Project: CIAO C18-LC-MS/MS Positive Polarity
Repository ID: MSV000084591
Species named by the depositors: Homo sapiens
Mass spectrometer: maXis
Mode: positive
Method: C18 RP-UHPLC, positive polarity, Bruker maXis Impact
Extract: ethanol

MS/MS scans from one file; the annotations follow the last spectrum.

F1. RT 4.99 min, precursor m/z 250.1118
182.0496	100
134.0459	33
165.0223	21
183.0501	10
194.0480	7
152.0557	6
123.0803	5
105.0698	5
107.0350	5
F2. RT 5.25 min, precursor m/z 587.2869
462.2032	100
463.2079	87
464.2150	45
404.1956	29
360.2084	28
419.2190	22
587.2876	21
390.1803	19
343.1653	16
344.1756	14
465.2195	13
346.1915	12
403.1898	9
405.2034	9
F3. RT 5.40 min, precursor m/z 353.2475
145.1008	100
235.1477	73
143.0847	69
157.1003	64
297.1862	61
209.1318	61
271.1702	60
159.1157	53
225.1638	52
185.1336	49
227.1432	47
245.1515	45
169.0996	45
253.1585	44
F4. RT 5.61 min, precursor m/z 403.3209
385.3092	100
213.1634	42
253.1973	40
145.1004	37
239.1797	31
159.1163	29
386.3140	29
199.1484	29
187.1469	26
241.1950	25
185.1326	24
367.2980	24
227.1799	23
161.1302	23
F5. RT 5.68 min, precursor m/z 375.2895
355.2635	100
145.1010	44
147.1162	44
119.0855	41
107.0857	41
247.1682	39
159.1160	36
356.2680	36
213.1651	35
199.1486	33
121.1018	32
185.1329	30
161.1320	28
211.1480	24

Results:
F1 (250.1118): Ion C11H16N5S+, likely [M+H]+ of C11H15N5S; structure open. Likely class: Imidazopyrimidines.
Structure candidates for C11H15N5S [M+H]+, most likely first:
  N-(3-methylbut-2-enyl)-2-methylsulfanyl-7H-purin-6-amine, CSc1nc(NCC=C(C)C)c2[nH]cnc2n1: 0.34
  something else: 0.66
Fragment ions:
  182.0496 C6H8N5S+ (C5H8 lost)
  165.0223 C6H5N4S+ (C5H11N lost)
  134.0459 C5H4N5+
  107.0350 C4H3N4+
  105.0698 C8H9+
F2 (587.2869): Ion C33H39N4O6+, likely [M+H]+ of C33H38N4O6; structure open. Likely class: Tetrapyrroles and derivatives.
Structure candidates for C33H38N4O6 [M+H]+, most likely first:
  C=CC1=C(C)C(=O)NC1=CC1=NC(=Cc2[nH]c(CC3NC(=O)C(CC)=C3C)c(C)c2CCC(=O)O)C(CCC(=O)O)=C1C (in silico): 0.12
  something else: 0.88
Fragment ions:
  587.2876 precursor
  463.2079 C26H29N3O5+•
  419.2190 C25H29N3O3+•
  404.1956 C24H26N3O3+
  403.1898 C26H27O4+
  390.1803 C23H24N3O3+
  360.2084 C25H28O2+•
  346.1915 C22H24N3O+
  344.1756 C22H22N3O+
  343.1653 C19H23N2O4+
F3 (353.2475): Composition C24H33O2+; not identified further. Likely class: Steroids and steroid derivatives.
Fragment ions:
  253.1585 C18H21O+
  235.1477 C18H19+
  227.1432 C16H19O+
  225.1638 C17H21+
  209.1318 C16H17+
  159.1157 C12H15+
  157.1003 C12H13+
  145.1008 C11H13+
  143.0847 C11H11+
F4 (403.3209): Level 2: C26H46O5 | [M+H-2H2O]+ | CC(CCC(O)CCO)C1CCC2C3C(O)CC4CC(O)CCC4(C)C3CC(O)C12C. Class: Lipids and lipid-like molecules > Steroids and steroid derivatives.
Fragment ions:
  385.3092 C26H41O2+ (H2O lost)
  367.2980 C26H39O+ (2 H2O lost)
  241.1950 C18H25+
  227.1799 C17H23+
  213.1634 C16H21+
  199.1484 C15H19+
  187.1469 C14H19+
  185.1326 C14H17+
  159.1163 C12H15+
  145.1004 C11H13+
F5 (375.2895): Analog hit: 1,3,12-Trihydroxycholan-24-oic acid | CC(CCC(=O)O)C1CCC2C3CCC4CC(O)CC(O)C4(C)C3CC(O)C12C | [M+H-2H2O]+ | delta +2.0157 | +H2. Ion formula C24H39O3+. Reads as two more hydrogens (a reduced form). The formula is firmer than the structure.
Fragment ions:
  247.1682 C16H23O2+
  199.1486 C15H19+
  185.1329 C14H17+
  161.1320 C12H17+
  159.1160 C12H15+
  147.1162 C11H15+
  145.1010 C11H13+
  119.0855 C9H11+
  107.0857 C8H11+
